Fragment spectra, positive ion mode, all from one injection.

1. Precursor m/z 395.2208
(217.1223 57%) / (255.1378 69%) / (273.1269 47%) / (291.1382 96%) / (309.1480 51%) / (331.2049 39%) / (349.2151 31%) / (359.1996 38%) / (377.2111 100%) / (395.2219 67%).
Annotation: The ion is C25H31O4+. Confidence 0.99. Eluted at 595 s.
Assigned peaks: m/z 395.2219 C25H31O4+ precursor; m/z 377.2111 C25H29O3+; m/z 359.1996 C25H27O2+; m/z 349.2151 C24H29O2+; m/z 331.2049 C24H27O+; m/z 309.1480 C20H21O3+; m/z 291.1382 C20H19O2+; m/z 255.1378 C17H19O2+; m/z 217.1223 C14H17O2+
Chance of each structure for C25H30O4 [M+H]+: Curvulaide A, CC(=O)Cc1c(C)cc2c(c1C=C(C)C=C(C)C=CC(=O)O)C(C)C(=O)C(C)C2, p=46%; other, p=54%

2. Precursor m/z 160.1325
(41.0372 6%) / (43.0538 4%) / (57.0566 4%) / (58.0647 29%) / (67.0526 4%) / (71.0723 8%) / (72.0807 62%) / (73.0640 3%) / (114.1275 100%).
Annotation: The ion is C8H18NO2+. Likely class: Carboxylic acids and derivatives. Confidence 1.00. Eluted at 582 s.
Assigned peaks: m/z 114.1275 C7H16N+; m/z 72.0807 C4H10N+; m/z 58.0647 C3H8N+

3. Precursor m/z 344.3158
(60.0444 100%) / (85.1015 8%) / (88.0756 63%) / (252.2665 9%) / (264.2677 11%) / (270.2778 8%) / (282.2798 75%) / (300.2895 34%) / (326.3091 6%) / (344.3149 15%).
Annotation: The ion is C20H42NO3+. Confidence 0.98. Eluted at 605 s.
Assigned peaks: m/z 344.3149 C20H42NO3+ precursor; m/z 300.2895 C18H38NO2+; m/z 270.2778 C17H36NO+; m/z 264.2677 C18H34N+; m/z 88.0756 C4H10NO+; m/z 85.1015 C6H13+; m/z 60.0444 C2H6NO+
Chance of each structure for C20H41NO3 [M+H]+: 4-(hydroxymethyl)-2-methyl-6-tetradecyl-1,3-oxazinan-5-ol, CCCCCCCCCCCCCCC1OC(C)NC(CO)C1O, p=39%; other, p=61%

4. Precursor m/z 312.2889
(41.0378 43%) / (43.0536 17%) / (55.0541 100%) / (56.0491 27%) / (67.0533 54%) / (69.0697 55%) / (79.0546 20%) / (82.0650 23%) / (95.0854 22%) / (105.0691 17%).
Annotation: C19H38NO2+; most likely C19H37NO2 as [M+H]+. No structure assigned. Confidence 0.92. Eluted at 571 s.
Assigned peaks: m/z 105.0691 C8H9+; m/z 95.0854 C7H11+; m/z 82.0650 C5H8N+; m/z 79.0546 C6H7+; m/z 69.0697 C5H9+; m/z 67.0533 C5H7+; m/z 56.0491 C3H6N+; m/z 55.0541 C4H7+; m/z 43.0536 C3H7+; m/z 41.0378 C3H5+

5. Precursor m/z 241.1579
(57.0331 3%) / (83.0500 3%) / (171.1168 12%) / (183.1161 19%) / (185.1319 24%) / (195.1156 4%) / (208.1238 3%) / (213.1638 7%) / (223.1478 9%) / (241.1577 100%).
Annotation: The ion is C17H21O+. Confidence 0.99. Eluted at 597 s.
Assigned peaks: m/z 241.1577 C17H21O+ precursor; m/z 223.1478 C17H19+; m/z 213.1638 C16H21+; m/z 208.1238 C16H16+•; m/z 195.1156 C15H15+; m/z 185.1319 C14H17+; m/z 183.1161 C14H15+; m/z 171.1168 C13H15+; m/z 57.0331 C3H5O+

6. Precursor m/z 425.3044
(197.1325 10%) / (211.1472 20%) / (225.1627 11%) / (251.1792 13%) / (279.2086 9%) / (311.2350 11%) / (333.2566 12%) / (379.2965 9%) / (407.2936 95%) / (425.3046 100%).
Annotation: The ion is C28H41O3+. Confidence 0.99. Eluted at 558 s.
Assigned peaks: m/z 425.3046 C28H41O3+ precursor; m/z 407.2936 C28H39O2+; m/z 333.2566 C25H33+; m/z 311.2350 C22H31O+; m/z 251.1792 C19H23+; m/z 225.1627 C17H21+; m/z 211.1472 C16H19+; m/z 197.1325 C15H17+

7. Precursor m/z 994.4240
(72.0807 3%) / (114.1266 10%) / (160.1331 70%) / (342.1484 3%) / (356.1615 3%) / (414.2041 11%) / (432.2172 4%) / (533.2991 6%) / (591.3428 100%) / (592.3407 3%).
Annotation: Unknown. Eluted at 585 s.

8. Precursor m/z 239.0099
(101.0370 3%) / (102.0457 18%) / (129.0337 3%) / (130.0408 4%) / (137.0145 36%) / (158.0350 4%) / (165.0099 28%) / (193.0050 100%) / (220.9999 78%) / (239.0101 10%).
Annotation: C11H8ClO4+; most likely C11H7ClO4 as [M+H]+. No structure assigned. Confidence 0.95. Eluted at 577 s.
Assigned peaks: m/z 239.0101 C11H8ClO4+ precursor; m/z 220.9999 C11H6ClO3+; m/z 193.0050 C10H6ClO2+; m/z 165.0099 C9H6ClO+; m/z 137.0145 C8H6Cl+; m/z 102.0457 C8H6+•

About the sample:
Species: Aspergillus section Flavi
Mass spectrometer: Agilent Quadrupole Time-of-Flight LC/MS
Sample metadata: material: agar culture plugs; medium: Czapek yeast agar (CYA); time: 7 days; extract: isopropanol:ethyl acetate (1:3) with 1% formic acid
Study: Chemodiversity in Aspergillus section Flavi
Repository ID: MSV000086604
